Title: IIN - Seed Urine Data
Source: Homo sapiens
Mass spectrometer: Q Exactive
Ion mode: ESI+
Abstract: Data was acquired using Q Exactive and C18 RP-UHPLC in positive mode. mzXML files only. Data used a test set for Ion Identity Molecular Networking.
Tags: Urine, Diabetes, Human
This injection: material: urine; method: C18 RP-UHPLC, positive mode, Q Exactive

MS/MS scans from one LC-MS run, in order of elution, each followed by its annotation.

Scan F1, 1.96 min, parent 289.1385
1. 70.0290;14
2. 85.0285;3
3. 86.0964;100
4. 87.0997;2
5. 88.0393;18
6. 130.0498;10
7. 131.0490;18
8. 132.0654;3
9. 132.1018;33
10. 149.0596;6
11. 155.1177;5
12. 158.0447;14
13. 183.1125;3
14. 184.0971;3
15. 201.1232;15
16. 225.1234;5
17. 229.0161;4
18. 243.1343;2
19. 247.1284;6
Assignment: Likely formula C12H20N2O6 ([M+H]+, ion C12H21N2O6+). Likely class: Carboxylic acids and derivatives. Estimated probability 0.98.
Annotated peaks: 70.0290 C3H4NO+; 86.0964 C5H12N+; 88.0393 C3H6NO2+; 130.0498 C5H8NO3+; 131.0490 C9H7O+; 132.1018 C6H14NO2+; 149.0596 C9H9O2+; 155.1177 C8H15N2O+; 158.0447 C6H8NO4+; 201.1232 C9H17N2O3+ (C3H4O3 lost); 225.1234 C11H17N2O3+ (CH2O2 + H2O lost); 247.1284 C10H19N2O5+ (C2H2O lost)

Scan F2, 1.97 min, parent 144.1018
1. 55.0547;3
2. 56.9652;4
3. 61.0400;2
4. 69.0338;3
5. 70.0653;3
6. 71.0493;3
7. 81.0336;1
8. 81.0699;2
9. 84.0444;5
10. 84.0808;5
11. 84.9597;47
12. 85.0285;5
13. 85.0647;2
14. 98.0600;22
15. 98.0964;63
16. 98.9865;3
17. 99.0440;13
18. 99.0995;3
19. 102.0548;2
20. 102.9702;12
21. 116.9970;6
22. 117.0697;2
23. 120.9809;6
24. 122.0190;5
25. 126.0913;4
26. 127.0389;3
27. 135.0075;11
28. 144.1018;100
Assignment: Composition C7H14NO2+; not identified further. Estimated probability 1.00.
Annotated peaks: 55.0547 C4H7+ (C3H7NO2 lost); 69.0338 C4H5O+ (C3H9NO lost); 70.0653 C4H8N+ (C3H6O2 lost); 71.0493 C4H7O+ (C3H7NO lost); 84.0444 C4H6NO+ (C3H8O lost); 84.0808 C5H10N+ (C2H4O2 lost); 85.0285 C4H5O2+ (C3H9N lost); 98.0600 C5H8NO+ (C2H6O lost); 98.0964 C6H12N+ (CH2O2 lost); 99.0440 C5H7O2+ (C2H7N lost); 126.0913 C7H12NO+ (H2O lost); 144.1018 C7H14NO2+ (precursor)

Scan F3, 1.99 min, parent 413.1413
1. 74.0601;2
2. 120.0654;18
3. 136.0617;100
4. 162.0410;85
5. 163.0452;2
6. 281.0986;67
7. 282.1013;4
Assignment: N6-Threonylcarbamoyladenosine, C15H20N6O8, [M+H]+, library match (level 2). SMILES CC(O)C(NC(=O)Nc1ncnc2c1ncn2C1OC(CO)C(O)C1O)C(=O)O Isomers are not excluded. Belongs to Nucleosides, nucleotides, and analogues > Purine nucleosides.
Annotated peaks: 74.0601 C3H8NO+; 120.0654 C4H10NO3+; 136.0617 C5H6N5+ protonated adenine; 162.0410 C6H4N5O+; 281.0986 C10H13N6O4+

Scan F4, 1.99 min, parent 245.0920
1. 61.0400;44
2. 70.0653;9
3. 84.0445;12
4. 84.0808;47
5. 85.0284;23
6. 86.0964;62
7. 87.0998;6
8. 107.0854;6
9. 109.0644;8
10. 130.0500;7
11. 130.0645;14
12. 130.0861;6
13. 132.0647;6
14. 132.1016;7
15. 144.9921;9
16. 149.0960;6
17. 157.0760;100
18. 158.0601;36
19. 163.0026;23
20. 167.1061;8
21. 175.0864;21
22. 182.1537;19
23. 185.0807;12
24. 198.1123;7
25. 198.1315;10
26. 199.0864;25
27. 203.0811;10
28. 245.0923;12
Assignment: Composition C13H13N2O3+; not identified further. Estimated probability 0.93.
Annotated peaks: 70.0653 C4H8N+; 84.0445 C4H6NO+; 85.0284 C4H5O2+; 109.0644 C7H9O+; 130.0500 C5H8NO3+; 130.0645 C9H8N+; 149.0960 C10H13O+ (C3N2O2 lost); 157.0760 C10H9N2+ (C3H4O3 lost); 158.0601 C10H8NO+ (C3H5NO2 lost); 175.0864 C10H11N2O+ (C3H2O2 lost); 199.0864 C12H11N2O+ (CH2O2 lost); 203.0811 C11H11N2O2+ (C2H2O lost); 245.0923 C13H13N2O3+ (precursor)

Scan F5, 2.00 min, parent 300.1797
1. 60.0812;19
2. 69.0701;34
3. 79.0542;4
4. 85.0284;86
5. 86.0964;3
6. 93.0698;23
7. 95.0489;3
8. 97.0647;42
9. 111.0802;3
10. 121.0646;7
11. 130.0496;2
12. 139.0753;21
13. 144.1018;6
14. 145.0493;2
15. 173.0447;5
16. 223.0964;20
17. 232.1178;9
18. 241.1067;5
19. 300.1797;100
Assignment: CAR 8:2;O, C15H25NO5, [M+H]+; acylcarnitine by its class-specific fragments. Only the carbons, unsaturation and extra oxygens of the chain are known.
Annotated peaks: 60.0812 C3H10N+; 69.0701 C5H9+; 79.0542 C6H7+; 85.0284 C4H5O2+; 93.0698 C7H9+; 97.0647 C6H9O+; 121.0646 C8H9O+; 139.0753 C8H11O2+; 144.1018 C7H14NO2+; 173.0447 C7H9O5+; 223.0964 C12H15O4+ (C3H11NO lost); 232.1178 C10H18NO5+ (C5H8 lost); 241.1067 C12H17O5+ (C3H9N lost); 300.1797 C15H26NO5+ (precursor)

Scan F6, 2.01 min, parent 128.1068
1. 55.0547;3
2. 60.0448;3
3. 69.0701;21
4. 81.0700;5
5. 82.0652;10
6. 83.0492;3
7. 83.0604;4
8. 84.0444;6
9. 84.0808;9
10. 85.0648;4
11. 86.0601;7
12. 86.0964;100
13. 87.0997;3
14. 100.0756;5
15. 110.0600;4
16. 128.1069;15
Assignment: Composition C7H14NO+; not identified further. Estimated probability 1.00.
Annotated peaks: 69.0701 C5H9+ (C2H5NO lost); 81.0700 C6H9+ (CH5NO lost); 82.0652 C5H8N+ (C2H6O lost); 84.0444 C4H6NO+ (C3H8 lost); 84.0808 C5H10N+ (C2H4O lost); 85.0648 C5H9O+ (C2H5N lost); 86.0601 C4H8NO+ (C3H6 lost); 86.0964 C5H12N+ (C2H2O lost); 100.0756 C5H10NO+ (C2H4 lost); 128.1069 C7H14NO+ (precursor)
Chance of each structure: 3-Amino-5-methylhexanoic acid, CC(C)CC(N)CC(=O)O as [M+H-H2O]+: 0.24; 4-butylazetidin-2-one, CCCCC1CC(=O)N1 as [M+H]+: 0.05; 3-Amino-4-methylhexanoic acid, CCC(C)C(N)CC(=O)O as [M+H-H2O]+: 0.04; 4-(2-methylpropyl)azetidin-2-one, CC(C)CC1CC(=O)N1 as [M+H]+: 0.03; something else: 0.64

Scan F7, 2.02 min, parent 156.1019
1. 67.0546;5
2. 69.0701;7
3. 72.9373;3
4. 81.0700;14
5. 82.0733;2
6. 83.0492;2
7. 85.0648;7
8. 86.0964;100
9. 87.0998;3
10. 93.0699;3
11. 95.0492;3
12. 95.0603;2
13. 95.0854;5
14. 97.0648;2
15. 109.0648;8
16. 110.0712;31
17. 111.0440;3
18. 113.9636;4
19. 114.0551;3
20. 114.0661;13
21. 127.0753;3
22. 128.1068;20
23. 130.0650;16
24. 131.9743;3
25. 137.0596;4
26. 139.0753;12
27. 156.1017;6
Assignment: Composition C8H14NO2+; not identified further. Estimated probability 1.00.
Annotated peaks: 67.0546 C5H7+ (C3H7NO2 lost); 69.0701 C5H9+ (C3H5NO2 lost); 81.0700 C6H9+ (C2H5NO2 lost); 85.0648 C5H9O+ (C3H5NO lost); 86.0964 C5H12N+ (C3H2O2 lost); 95.0854 C7H11+ (CH3NO2 lost); 109.0648 C7H9O+ (CH5NO lost); 128.1068 C7H14NO+ (CO lost); 139.0753 C8H11O2+ (NH3 lost); 156.1017 C8H14NO2+ (precursor)
Chance of each structure: N-Acetyl-allo-isoleucine, CCC(C)C(NC(C)=O)C(=O)O as [M+H-H2O]+: 0.12; 4-butyl-2-methyl-4H-1,3-oxazol-5-one, CCCCC1N=C(C)OC1=O as [M+H]+: 0.07; N-acetyl-l-leucine, CC(=O)NC(CC(C)C)C(=O)O as [M+H-H2O]+: 0.06; 4-[(2S)-butan-2-yl]-2-methyl-4H-1,3-oxazol-5-one, CCC(C)C1N=C(C)OC1=O as [M+H]+: 0.05; 2-methyl-4-(2-methylpropyl)-4H-1,3-oxazol-5-one, CC1=NC(CC(C)C)C(=O)O1 as [M+H]+: 0.04; something else: 0.66

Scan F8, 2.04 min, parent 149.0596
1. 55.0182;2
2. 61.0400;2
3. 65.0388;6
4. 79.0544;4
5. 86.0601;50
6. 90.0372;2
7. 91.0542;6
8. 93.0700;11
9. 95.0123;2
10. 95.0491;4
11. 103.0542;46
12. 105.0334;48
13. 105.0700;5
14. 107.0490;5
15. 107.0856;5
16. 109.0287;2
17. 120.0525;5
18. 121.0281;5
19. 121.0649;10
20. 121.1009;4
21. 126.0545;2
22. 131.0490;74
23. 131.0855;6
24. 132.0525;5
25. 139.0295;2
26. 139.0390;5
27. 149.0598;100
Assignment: Composition C9H9O2+; not identified further. May be an in-source fragment. Estimated probability 1.00.
Annotated peaks: 65.0388 C5H5+ (C4H4O2 lost); 79.0544 C6H7+ (C3H2O2 lost); 91.0542 C7H7+ (C2H2O2 lost); 93.0700 C7H9+ (C2O2 lost); 95.0491 C6H7O+ (C3H2O lost); 103.0542 C8H7+ (CH2O2 lost); 105.0334 C7H5O+ (C2H4O lost); 105.0700 C8H9+ (CO2 lost); 107.0490 C7H7O+ (C2H2O lost); 121.0281 C7H5O2+ (C2H4 lost); 121.0649 C8H9O+ (CO lost); 131.0490 C9H7O+ (H2O lost); 149.0598 C9H9O2+ (precursor)

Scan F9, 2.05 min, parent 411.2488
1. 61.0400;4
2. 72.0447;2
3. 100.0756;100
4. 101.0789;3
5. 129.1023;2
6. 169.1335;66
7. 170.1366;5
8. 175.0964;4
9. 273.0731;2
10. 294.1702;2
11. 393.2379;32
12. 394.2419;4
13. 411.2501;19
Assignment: Ion formula probably C21H35N2O6+. Estimated probability 0.53.
Annotated peaks: 100.0756 C5H10NO+; 169.1335 C9H17N2O+; 393.2379 C21H33N2O5+ (H2O lost); 411.2501 C21H35N2O6+ (precursor)

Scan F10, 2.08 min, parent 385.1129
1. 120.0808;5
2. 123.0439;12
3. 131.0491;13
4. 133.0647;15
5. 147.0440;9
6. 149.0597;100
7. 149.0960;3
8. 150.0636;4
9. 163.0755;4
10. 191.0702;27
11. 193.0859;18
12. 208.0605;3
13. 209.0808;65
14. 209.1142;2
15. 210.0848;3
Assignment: Composition C17H21O10+; not identified further. Estimated probability 0.99.
Annotated peaks: 123.0439 C7H7O2+; 131.0491 C9H7O+; 133.0647 C9H9O+; 147.0440 C9H7O2+; 149.0597 C9H9O2+; 163.0755 C10H11O2+; 191.0702 C11H11O3+; 193.0859 C11H13O3+; 209.0808 C11H13O4+

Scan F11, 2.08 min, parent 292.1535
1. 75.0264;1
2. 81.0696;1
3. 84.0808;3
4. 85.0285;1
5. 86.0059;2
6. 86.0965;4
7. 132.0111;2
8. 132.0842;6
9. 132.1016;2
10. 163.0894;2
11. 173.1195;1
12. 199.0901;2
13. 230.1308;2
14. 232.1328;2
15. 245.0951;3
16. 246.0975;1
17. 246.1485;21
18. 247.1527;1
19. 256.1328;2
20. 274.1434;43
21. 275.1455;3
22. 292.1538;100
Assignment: Likely formula C16H21NO4 ([M+H]+, ion C16H22NO4+). Estimated probability 0.82.
Annotated peaks: 84.0808 C5H10N+; 86.0965 C5H12N+; 132.1016 C6H14NO2+; 232.1328 C14H18NO2+ (C2H4O2 lost); 246.1485 C15H20NO2+ (CH2O2 lost); 256.1328 C16H18NO2+ (2 H2O lost); 274.1434 C16H20NO3+ (H2O lost); 292.1538 C16H22NO4+ (precursor)
Chance of each structure for C16H21NO4 [M+H]+: O=C1CC2CC3C(=O)C4(O)N5CCCC13C4(C2)C(O)CC5: 0.21; O=C1C=C2C(O)(CCCN3CCC4=CCC(O)CC423)CO1: 0.04; something else: 0.75

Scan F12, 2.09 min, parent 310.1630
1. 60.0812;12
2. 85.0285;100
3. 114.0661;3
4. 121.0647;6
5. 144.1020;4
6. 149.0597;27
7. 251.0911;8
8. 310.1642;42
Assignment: Composition C16H24NO5+; not identified further. Likely class: Fatty Acyls. Estimated probability 0.94.
Annotated peaks: 60.0812 C3H10N+; 85.0285 C4H5O2+; 121.0647 C8H9O+; 149.0597 C9H9O2+; 251.0911 C13H15O5+ (C3H9N lost); 310.1642 C16H24NO5+ (precursor)

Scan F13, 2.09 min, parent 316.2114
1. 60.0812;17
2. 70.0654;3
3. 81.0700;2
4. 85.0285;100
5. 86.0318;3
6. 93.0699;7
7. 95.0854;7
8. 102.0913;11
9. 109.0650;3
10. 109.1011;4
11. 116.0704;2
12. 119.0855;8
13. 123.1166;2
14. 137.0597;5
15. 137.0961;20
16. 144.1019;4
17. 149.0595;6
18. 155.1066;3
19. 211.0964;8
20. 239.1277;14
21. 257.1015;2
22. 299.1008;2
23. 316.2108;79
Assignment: Level 3: CAR 9:1;O | C16H29NO5 | [M+H]+. Only the carbons, unsaturation and extra oxygens of the chain are known.
Annotated peaks: 60.0812 C3H10N+; 85.0285 C4H5O2+; 93.0699 C7H9+; 95.0854 C7H11+; 102.0913 C5H12NO+; 109.1011 C8H13+; 119.0855 C9H11+; 137.0597 C8H9O2+; 137.0961 C9H13O+; 144.1019 C7H14NO2+; 149.0595 C9H9O2+; 239.1277 C13H19O4+ (C3H11NO lost); 316.2108 C16H30NO5+ (precursor)

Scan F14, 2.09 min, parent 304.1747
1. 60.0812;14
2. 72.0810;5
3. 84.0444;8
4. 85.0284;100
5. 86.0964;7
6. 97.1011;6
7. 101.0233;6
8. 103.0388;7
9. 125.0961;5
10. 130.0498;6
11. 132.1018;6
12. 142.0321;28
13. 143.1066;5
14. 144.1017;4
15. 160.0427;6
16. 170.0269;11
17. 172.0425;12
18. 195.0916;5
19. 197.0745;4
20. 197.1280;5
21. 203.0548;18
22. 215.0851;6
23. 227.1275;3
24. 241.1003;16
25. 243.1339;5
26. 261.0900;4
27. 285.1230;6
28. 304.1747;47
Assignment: Lipid: CAR 7:1;O2 (C14H25NO6, [M+H]+). Only the carbons, unsaturation and extra oxygens of the chain are known.
Annotated peaks: 60.0812 C3H10N+; 72.0810 C4H10N+; 84.0444 C4H6NO+; 85.0284 C4H5O2+; 86.0964 C5H12N+; 97.1011 C7H13+; 101.0233 C4H5O3+; 103.0388 C4H7O3+; 125.0961 C8H13O+; 130.0498 C5H8NO3+; 132.1018 C6H14NO2+; 143.1066 C8H15O2+; 144.1017 C7H14NO2+; 203.0548 C8H11O6+; 304.1747 C14H26NO6+ (precursor)

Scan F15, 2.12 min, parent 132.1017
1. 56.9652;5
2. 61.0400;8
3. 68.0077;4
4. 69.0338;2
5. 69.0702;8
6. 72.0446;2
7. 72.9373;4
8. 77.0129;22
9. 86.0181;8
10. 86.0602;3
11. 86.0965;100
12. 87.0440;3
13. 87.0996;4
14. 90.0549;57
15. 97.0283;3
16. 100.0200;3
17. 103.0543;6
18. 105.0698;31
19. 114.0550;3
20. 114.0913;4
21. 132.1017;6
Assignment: Likely formula C6H13NO2 ([M+H]+, ion C6H14NO2+). Likely class: Carboxylic acids and derivatives. Estimated probability 0.94.
Annotated peaks: 69.0702 C5H9+ (CH5NO2 lost); 86.0965 C5H12N+ (CH2O2 lost); 90.0549 C3H8NO2+ (C3H6 lost); 132.1017 C6H14NO2+ (precursor)
Chance of each structure for C6H13NO2 [M+H]+: Leucine, CC(C)CC(N)C(=O)O: 0.32; Isoleucine, CCC(C)C(N)C(=O)O: 0.05; something else: 0.63

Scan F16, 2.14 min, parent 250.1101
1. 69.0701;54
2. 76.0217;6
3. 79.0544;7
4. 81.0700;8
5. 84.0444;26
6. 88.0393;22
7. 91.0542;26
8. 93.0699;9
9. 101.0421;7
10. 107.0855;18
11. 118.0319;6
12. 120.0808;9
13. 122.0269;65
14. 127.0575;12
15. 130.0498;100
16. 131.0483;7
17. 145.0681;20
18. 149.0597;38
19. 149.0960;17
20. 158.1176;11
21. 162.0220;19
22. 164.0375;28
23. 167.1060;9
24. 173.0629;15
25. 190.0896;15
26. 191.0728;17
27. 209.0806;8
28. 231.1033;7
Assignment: Likely formula C10H19NO4S ([M+H]+, ion C10H20NO4S+). Likely class: Carboxylic acids and derivatives. Estimated probability 0.94.
Annotated peaks: 69.0701 C5H9+; 76.0217 C2H6NS+; 79.0544 C6H7+; 81.0700 C6H9+; 84.0444 C4H6NO+; 88.0393 C3H6NO2+; 91.0542 C7H7+; 93.0699 C7H9+; 101.0421 C5H9S+; 107.0855 C8H11+; 118.0319 C4H8NOS+; 120.0808 C8H10N+; 122.0269 C3H8NO2S+; 127.0575 C7H11S+; 130.0498 C5H8NO3+; 131.0483 C9H7O+; 145.0681 C7H13OS+; 149.0597 C9H9O2+; 149.0960 C10H13O+; 158.1176 C8H16NO2+ (C2H4O2S lost); 162.0220 C5H8NO3S+ (C5H12O lost); 164.0375 C5H10NO3S+ (C5H10O lost); 167.1060 C10H15O2+ (H5NO2S lost); 173.0629 C8H13O2S+ (C2H7NO2 lost); 190.0896 C8H16NO2S+ (C2H4O2 lost); 191.0728 C8H15O3S+ (C2H5NO lost)

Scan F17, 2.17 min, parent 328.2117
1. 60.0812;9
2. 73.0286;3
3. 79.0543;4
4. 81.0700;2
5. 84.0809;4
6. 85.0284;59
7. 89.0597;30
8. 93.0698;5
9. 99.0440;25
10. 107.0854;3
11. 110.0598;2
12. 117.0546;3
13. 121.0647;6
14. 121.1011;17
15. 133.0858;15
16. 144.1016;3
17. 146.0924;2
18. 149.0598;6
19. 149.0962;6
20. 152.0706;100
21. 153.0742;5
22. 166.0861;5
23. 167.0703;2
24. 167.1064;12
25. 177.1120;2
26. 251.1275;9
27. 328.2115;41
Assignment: Level 3: CAR 10:2;O | C17H29NO5 | [M+H]+. The places of the oxygens and of any double bond are not determined.
Annotated peaks: 60.0812 C3H10N+; 85.0284 C4H5O2+; 93.0698 C7H9+; 99.0440 C5H7O2+; 121.0647 C8H9O+; 121.1011 C9H13+; 149.0598 C9H9O2+; 149.0962 C10H13O+; 152.0706 C8H10NO2+; 166.0861 C9H12NO2+; 167.1064 C10H15O2+; 251.1275 C14H19O4+ (C3H11NO lost); 328.2115 C17H30NO5+ (precursor)

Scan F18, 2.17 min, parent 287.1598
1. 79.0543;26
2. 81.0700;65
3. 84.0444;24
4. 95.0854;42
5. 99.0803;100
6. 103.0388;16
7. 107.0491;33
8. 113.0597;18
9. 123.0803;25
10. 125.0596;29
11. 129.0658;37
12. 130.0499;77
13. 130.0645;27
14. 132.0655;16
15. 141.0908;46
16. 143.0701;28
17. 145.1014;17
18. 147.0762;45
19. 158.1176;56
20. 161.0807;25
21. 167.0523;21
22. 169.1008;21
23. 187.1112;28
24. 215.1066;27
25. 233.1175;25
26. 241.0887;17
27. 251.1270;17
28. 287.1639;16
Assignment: Likely formula C13H22N2O5 ([M+H]+, ion C13H23N2O5+). Likely class: Carboxylic acids and derivatives. Estimated probability 0.93.
Annotated peaks: 79.0543 C6H7+; 81.0700 C6H9+; 84.0444 C4H6NO+; 95.0854 C7H11+; 99.0803 C6H11O+; 103.0388 C4H7O3+; 107.0491 C7H7O+; 113.0597 C6H9O2+; 123.0803 C8H11O+; 125.0596 C7H9O2+; 129.0658 C5H9N2O2+; 130.0499 C5H8NO3+; 130.0645 C9H8N+; 132.0655 C5H10NO3+; 141.0908 C8H13O2+; 143.0701 C7H11O3+; 145.1014 C11H13+; 147.0762 C5H11N2O3+; 158.1176 C8H16NO2+; 161.0807 C7H13O4+

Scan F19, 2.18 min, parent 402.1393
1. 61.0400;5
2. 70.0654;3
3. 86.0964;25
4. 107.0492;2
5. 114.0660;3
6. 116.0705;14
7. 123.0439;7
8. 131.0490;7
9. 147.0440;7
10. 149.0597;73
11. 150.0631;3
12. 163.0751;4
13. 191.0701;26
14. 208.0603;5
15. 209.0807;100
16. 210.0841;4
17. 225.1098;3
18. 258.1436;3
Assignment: Composition C17H24NO10+; not identified further. Estimated probability 0.99.
Annotated peaks: 123.0439 C7H7O2+; 131.0490 C9H7O+; 147.0440 C9H7O2+; 149.0597 C9H9O2+; 163.0751 C10H11O2+; 191.0701 C11H11O3+; 208.0603 C10H10NO4+; 209.0807 C11H13O4+

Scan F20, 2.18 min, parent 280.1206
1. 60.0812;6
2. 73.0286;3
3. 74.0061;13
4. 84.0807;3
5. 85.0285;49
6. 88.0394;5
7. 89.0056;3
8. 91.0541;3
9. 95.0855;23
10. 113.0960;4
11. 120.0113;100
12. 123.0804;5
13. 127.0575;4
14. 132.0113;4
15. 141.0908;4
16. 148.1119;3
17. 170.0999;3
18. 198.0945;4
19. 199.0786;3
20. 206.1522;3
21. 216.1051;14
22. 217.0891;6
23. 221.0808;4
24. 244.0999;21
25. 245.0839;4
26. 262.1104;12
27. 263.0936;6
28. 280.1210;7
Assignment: Likely formula C11H21NO5S ([M+H]+, ion C11H22NO5S+). Likely class: Carboxylic acids and derivatives. Estimated probability 0.89.
Annotated peaks: 60.0812 C3H10N+; 74.0061 C2H4NS+; 85.0285 C4H5O2+; 88.0394 C3H6NO2+; 95.0855 C7H11+; 120.0113 C3H6NO2S+; 123.0804 C8H11O+; 127.0575 C7H11S+; 132.0113 C4H6NO2S+; 141.0908 C8H13O2+; 198.0945 C10H16NOS+ (CH6O4 lost); 216.1051 C10H18NO2S+ (CH2O2 + H2O lost); 217.0891 C10H17O3S+ (CH5NO2 lost); 244.0999 C11H18NO3S+ (2 H2O lost); 245.0839 C11H17O4S+ (H2O + NH3 lost); 262.1104 C11H20NO4S+ (H2O lost); 263.0936 C11H19O5S+ (NH3 lost); 280.1210 C11H22NO5S+ (precursor)
Chance of each structure for C11H21NO5S [M+H]+: CCCCCC(O)C(SCC(N)C(=O)O)C(=O)O (in silico): 0.15; something else: 0.85

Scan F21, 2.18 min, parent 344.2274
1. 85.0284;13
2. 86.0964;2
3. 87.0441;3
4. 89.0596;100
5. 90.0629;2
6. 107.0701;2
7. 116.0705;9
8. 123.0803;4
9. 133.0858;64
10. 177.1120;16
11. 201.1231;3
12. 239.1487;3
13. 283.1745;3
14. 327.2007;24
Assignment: C14H30O8, seen as [M+NH4]+; assigned to heptaethylene glycol, OCCOCCOCCOCCOCCOCCOCCO. Likely class: Organooxygen compounds. Estimated probability 0.95.
Annotated peaks: 85.0284 C4H5O2+; 89.0596 C4H9O2+; 123.0803 C8H11O+; 133.0858 C6H13O3+; 177.1120 C8H17O4+; 327.2007 C14H31O8+ (NH3 lost)
Chance of each structure for C14H30O8 [M+NH4]+: heptaethylene glycol, OCCOCCOCCOCCOCCOCCOCCO: 0.95; something else: 0.05

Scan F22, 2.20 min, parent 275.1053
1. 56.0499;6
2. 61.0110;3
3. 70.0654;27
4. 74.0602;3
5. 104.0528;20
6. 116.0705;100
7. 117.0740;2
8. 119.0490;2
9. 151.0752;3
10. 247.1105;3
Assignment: Likely formula C11H18N2O4S ([M+H]+, ion C11H19N2O4S+). Likely class: Carboxylic acids and derivatives. Estimated probability 0.99.
Annotated peaks: 56.0499 C3H6N+; 70.0654 C4H8N+; 104.0528 C4H10NS+; 116.0705 C5H10NO2+
Chance of each structure for C11H18N2O4S [M+H]+: CSCCC(NC=O)C(=O)N1CCCC1C(=O)O (in silico): 0.23; something else: 0.77
